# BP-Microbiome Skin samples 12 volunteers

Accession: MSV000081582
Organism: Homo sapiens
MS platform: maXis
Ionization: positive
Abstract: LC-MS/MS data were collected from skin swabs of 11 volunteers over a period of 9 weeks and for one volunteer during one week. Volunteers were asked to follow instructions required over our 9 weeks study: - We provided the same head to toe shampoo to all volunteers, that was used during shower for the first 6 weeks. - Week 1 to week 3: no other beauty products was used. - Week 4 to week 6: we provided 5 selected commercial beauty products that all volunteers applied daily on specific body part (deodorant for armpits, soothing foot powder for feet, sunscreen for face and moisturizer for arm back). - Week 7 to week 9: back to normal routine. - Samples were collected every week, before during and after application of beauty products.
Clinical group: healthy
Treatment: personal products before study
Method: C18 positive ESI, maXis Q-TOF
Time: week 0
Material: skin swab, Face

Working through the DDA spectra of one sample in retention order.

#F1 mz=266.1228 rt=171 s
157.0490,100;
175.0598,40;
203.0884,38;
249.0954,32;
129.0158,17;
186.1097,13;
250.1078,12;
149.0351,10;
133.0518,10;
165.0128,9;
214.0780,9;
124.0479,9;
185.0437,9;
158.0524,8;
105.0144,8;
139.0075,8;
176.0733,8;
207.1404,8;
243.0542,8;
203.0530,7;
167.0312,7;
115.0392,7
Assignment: Ion formula C10H20NO7+; adduct and structure open.
Ranked candidates for C10H16O7 [M+NH4]+: 5-ethoxy-3-ethoxycarbonyl-3-hydroxy-5-oxopentanoic acid, CCOC(=O)CC(O)(CC(=O)O)C(=O)OCC (0.37) | CCOC(=O)CC(O)(CC(=O)OCC)C(=O)O (0.07) | dimethyl 3-hydroxy-3-(2-methoxy-2-oxoethyl)pentanedioate, COC(=O)CC(O)(CC(=O)OC)CC(=O)OC (0.03) | not listed (0.53)

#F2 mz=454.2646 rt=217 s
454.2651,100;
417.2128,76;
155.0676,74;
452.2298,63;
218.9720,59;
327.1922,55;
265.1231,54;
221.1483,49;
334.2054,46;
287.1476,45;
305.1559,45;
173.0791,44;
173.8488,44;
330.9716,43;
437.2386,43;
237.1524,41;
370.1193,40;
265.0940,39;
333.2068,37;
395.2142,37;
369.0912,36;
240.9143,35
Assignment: Not annotated.

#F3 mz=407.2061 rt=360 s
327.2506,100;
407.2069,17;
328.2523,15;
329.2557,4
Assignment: C17H36NaO7S+; most likely C17H36O7S as [M+Na]+. No structure assigned. Class: Organic sulfuric acids and derivatives.
Ranked candidates for C17H36O7S [M+Na]+: 2-[2-(2-undecoxyethoxy)ethoxy]ethyl hydrogen sulfate, CCCCCCCCCCCOCCOCCOCCOS(=O)(=O)O (0.46) | not listed (0.54)

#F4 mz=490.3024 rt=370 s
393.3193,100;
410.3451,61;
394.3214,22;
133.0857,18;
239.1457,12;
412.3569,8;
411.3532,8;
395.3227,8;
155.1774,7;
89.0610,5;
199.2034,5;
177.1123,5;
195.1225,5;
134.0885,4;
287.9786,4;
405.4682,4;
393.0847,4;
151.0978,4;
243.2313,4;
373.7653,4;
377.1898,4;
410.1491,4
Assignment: C21H48NO9S+; most likely C21H44O9S as [M+NH4]+. No structure assigned. Class: Organic sulfuric acids and derivatives.
Ranked candidates for C21H44O9S [M+NH4]+: CCCCCCCCCCCOCCOCCOCCOCCOCCOS(=O)(=O)O (in silico) (0.17) | not listed (0.83)

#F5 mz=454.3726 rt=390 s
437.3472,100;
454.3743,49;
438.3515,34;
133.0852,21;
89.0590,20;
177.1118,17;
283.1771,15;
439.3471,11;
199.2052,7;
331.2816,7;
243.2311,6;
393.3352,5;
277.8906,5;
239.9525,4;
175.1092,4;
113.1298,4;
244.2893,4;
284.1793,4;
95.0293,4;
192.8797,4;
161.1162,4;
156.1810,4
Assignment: C23H52NO7+; most likely C23H48O7 as [M+NH4]+. No structure assigned. Class: Organooxygen compounds.
Ranked candidates for C23H48O7 [M+NH4]+: CCCCCCCCCCCOCCOCCOCCOCCOCCOCCO (0.50) | not listed (0.50)

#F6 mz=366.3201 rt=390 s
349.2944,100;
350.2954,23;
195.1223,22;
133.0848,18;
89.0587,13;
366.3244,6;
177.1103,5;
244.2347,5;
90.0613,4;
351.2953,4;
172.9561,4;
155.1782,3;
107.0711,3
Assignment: C19H44NO5+; most likely C19H40O5 as [M+NH4]+. No structure assigned. Class: Organooxygen compounds.
Ranked candidates for C19H40O5 [M+NH4]+: 2-[2-[2-(2-undecoxyethoxy)ethoxy]ethoxy]ethanol, CCCCCCCCCCCOCCOCCOCCOCCO (0.16) | 2-[2-[2-[2-(9-methyldecoxy)ethoxy]ethoxy]ethoxy]ethanol, CC(C)CCCCCCCCOCCOCCOCCOCCO (0.06) | 2-[2-[2-[2-(8-methyldecoxy)ethoxy]ethoxy]ethoxy]ethanol, CCC(C)CCCCCCCOCCOCCOCCOCCO (0.04) | not listed (0.74)

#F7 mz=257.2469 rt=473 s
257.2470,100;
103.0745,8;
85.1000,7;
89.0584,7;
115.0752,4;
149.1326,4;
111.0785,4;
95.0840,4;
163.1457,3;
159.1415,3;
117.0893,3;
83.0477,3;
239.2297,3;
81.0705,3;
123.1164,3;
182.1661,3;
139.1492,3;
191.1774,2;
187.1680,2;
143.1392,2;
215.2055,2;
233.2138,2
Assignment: Ion formula C16H33O2+; adduct and structure open. Class: Fatty Acyls.
Ranked candidates for C16H32O2 [M+H]+: Methyl pentadecanoate, CCCCCCCCCCCCCCC(=O)OC (0.10) | Palmitic acid, CCCCCCCCCCCCCCCC(=O)O (0.04) | not listed (0.86)

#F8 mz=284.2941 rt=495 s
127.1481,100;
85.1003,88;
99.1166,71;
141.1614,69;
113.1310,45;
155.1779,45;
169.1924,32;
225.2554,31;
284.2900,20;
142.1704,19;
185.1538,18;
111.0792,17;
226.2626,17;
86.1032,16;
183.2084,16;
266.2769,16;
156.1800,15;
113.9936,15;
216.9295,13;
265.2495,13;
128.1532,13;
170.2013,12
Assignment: Ion formula C18H38NO+; adduct and structure open.

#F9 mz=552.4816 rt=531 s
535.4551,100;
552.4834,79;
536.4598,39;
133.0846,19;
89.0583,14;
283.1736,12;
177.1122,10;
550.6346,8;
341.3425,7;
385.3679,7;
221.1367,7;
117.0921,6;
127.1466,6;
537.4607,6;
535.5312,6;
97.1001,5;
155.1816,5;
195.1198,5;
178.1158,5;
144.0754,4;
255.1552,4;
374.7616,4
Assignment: C30H66NO7+; most likely C30H62O7 as [M+NH4]+. No structure assigned. Class: Organooxygen compounds.
Ranked candidates for C30H62O7 [M+NH4]+: CCCCCCCCCCCCCCCCCCOCCOCCOCCOCCOCCOCCO (0.49) | not listed (0.51)
